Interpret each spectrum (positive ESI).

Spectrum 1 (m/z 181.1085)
139.0978(10000) <C6H11N4+>,
181.1089(5454) <C8H13N4O+ (precursor)>,
97.0765(1898) <C5H9N2+>,
84.9603(1168),
110.0716(936) <C5H8N3+>,
163.0982(803) <C8H11N4+>,
126.0901(708),
121.0762(676) <C7H9N2+>,
122.0601(668) <C7H8NO+>,
163.0866(654),
98.0718(468) <C4H8N3+>,
102.9706(367),
122.0705(289),
120.9811(287),
152.0818(265),
164.0819(224),
153.0772(213)
Interpretation: Composition C8H13N4O+; not identified further. tR 2.4 min.

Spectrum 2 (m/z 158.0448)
158.0448(10000) <C6H8NO4+ (precursor)>,
112.0396(9512) <C5H6NO2+>,
84.0450(7754) <C4H6NO+>,
114.0188(6304) <C4H4NO3+>,
86.0606(5859) <C4H8NO+>,
140.0342(4626) <C6H6NO3+>,
128.0343(3713) <C5H6NO3+>,
98.0605(2693),
86.0242(2220) <C3H4NO2+>,
116.0708(1947),
140.0706(1748),
73.0291(979) <C3H5O2+>,
72.0451(963) <C3H6NO+>,
112.0759(828),
70.0658(691) <C4H8N+>,
98.0241(595) <C4H4NO2+>,
100.0397(565) <C4H6NO2+>,
110.0239(544) <C5H4NO2+>,
96.0448(427) <C5H6NO+>,
125.0027(379),
82.0294(308),
70.0294(288)
Interpretation: Composition C6H8NO4+; not identified further. tR 2.4 min.

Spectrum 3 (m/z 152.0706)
152.0707(10000) <C8H10NO2+ (precursor)>,
134.0601(3594) <C8H8NO+>,
110.0604(2303) <C6H8NO+>,
92.0500(1190) <C6H6N+>,
134.0964(1087),
124.0759(945) <C7H10NO+>,
122.0603(858) <C7H8NO+>,
106.0655(609) <C7H8N+>,
107.0495(607) <C7H7O+>,
96.0812(345) <C6H10N+>,
79.0548(336) <C6H7+>,
110.0353(324),
82.0658(250) <C5H8N+>,
123.0682(214),
83.0497(195) <C5H7O+>,
81.0341(185) <C5H5O+>,
95.0495(180) <C6H7O+>,
125.0711(175),
80.0500(174) <C5H6N+>,
96.0449(149) <C5H6NO+>,
124.0398(143),
135.0440(138)
Interpretation: Composition C8H10NO2+; not identified further. tR 2.5 min.

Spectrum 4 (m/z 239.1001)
152.0706(10000) <C8H10NO2+>,
84.9603(8032),
180.9842(7637),
182.0679(7275),
163.0865(5137) <C9H11N2O+>,
134.0600(4692) <C8H8NO+>,
223.1074(4263),
149.0405(3691),
193.0946(3450) <C8H14N2NaO2+>,
148.0371(2737) <C6H7NNaO2+>,
84.0814(2484) <C5H10N+>,
180.0635(2300) <C7H11NNaO3+>,
205.0971(2156),
182.0815(1974) <C9H12NO3+>,
164.0705(1812) <C9H10NO2+>,
102.9707(1798),
70.0658(1743) <C4H8N+>,
200.0233(1566),
108.0448(1544) <C6H6NO+>,
162.9735(1443),
140.0707(1437) <C7H10NO2+>,
126.0552(1418) <C6H8NO2+>
Interpretation: Composition C9H16N2NaO4+; not identified further. Another ion of the same compound would help confirm this. tR 2.5 min.

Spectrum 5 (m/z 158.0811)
98.0605(10000) <C5H8NO+>,
86.0606(8760) <C4H8NO+>,
116.0709(6548) <C5H10NO2+>,
112.0396(6426) <C5H6NO2+>,
84.0450(5542) <C4H6NO+>,
158.0813(4683) <C7H12NO3+ (precursor)>,
114.0189(4170) <C4H4NO3+>,
140.0706(3931) <C7H10NO2+>,
140.0343(3337),
70.0658(2507) <C4H8N+>,
128.0344(2484) <C5H6NO3+>,
112.0760(2356) <C6H10NO+>,
86.0242(1405) <C3H4NO2+>,
73.0291(1262) <C3H5O2+>,
125.0028(692),
72.0451(671) <C3H6NO+>,
99.0445(645) <C5H7O2+>,
96.0450(507) <C5H6NO+>,
110.0240(452) <C5H4NO2+>,
123.0442(448) <C7H7O2+>,
98.0242(447) <C4H4NO2+>,
101.0713(432)
Interpretation: Composition C7H12NO3+; not identified further. tR 2.5 min.

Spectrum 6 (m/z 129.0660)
86.0606(10000) <C4H8NO+>,
84.0450(9367) <C4H6NO+>,
129.0660(5270) <C5H9N2O2+ (precursor)>,
83.0497(1485),
111.0192(1327),
101.0713(1252) <C4H9N2O+>,
73.0403(1241) <C2H5N2O+>,
112.0396(1004) <C5H6NO2+>,
123.9659(932),
111.0443(769),
83.0609(530) <C4H7N2+>,
105.9555(453),
111.9855(417),
87.0637(401),
100.0396(335),
111.0638(325),
91.0550(314),
111.0081(301),
84.0814(242),
87.0561(238),
72.9378(220),
70.0294(211)
Interpretation: Composition C5H9N2O2+; not identified further. tR 2.6 min.
Candidates, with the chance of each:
- 5,6-dihydro thymine, CC1CNC(=O)NC1=O as [M+H]+ (46%)
- 2-methyl-2,5-dihydropyrazine-3,6-diol, CC1NC(=O)CNC1=O as [M+H]+ (4%)
- beta-Ureidoisobutyric acid, CC(CNC(N)=O)C(=O)O as [M+H-H2O]+ (3%)
- none of these (47%)

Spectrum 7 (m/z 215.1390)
116.0709(10000) <C5H10NO2+>,
72.0815(5127) <C4H10N+>,
70.0658(1980) <C4H8N+>,
137.0710(1902) <C7H9N2O+>,
215.1379(967) <C10H19N2O3+ (precursor)>,
179.0815(957),
197.0921(930),
140.0342(801),
125.0712(662) <C6H9N2O+>,
151.0865(443) <C8H11N2O+>,
169.0970(433) <C8H13N2O2+>,
82.0657(383),
133.0764(381),
109.0764(381),
86.0605(376),
161.0709(345),
94.0292(343),
135.0551(259),
121.0765(253),
153.0657(252),
108.0684(246),
126.0552(231)
Interpretation: Likely formula C10H18N2O3 ([M+H]+, ion C10H19N2O3+). Class: Carboxylic acids and derivatives. tR 2.6 min.

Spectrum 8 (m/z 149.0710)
94.0656(10000) <C6H8N+>,
122.0602(7695) <C7H8NO+>,
106.0655(3303) <C7H8N+>,
132.0809(2474),
109.0400(986) <C5H5N2O+>,
95.0497(864) <C6H7O+>,
122.0194(859),
109.0523(758),
123.0442(715),
105.0702(695),
81.0341(658) <C5H5O+>,
79.0547(618) <C6H7+>,
90.9482(552),
125.9610(544),
133.0507(534),
80.0500(475) <C5H6N+>,
81.0452(461) <C4H5N2+>,
132.0442(446) <C8H6NO+>,
95.0607(425) <C5H7N2+>,
108.0447(407) <C6H6NO+>,
72.9378(390),
105.9633(376)
Interpretation: Composition C8H9N2O+; not identified further. tR 2.6 min.

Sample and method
Organism: Streptomyces sp. 11-1-2
Acquired on: Q Exactive
Study design: Streptomyces sp. 11-1-2, a potato scab pathogen, was cultured on two nutrient-rich agar media to profile its specialized metabolites, including the phytotoxins nigericin and geldanamycin. Extracts from strain cultures were compared with medium-only controls.
Time: 14 days
Strain: 11-1-2
Material: agar culture ethyl acetate extract
Medium: yeast extract-malt extract-starch agar
Genotype: wild type
Project: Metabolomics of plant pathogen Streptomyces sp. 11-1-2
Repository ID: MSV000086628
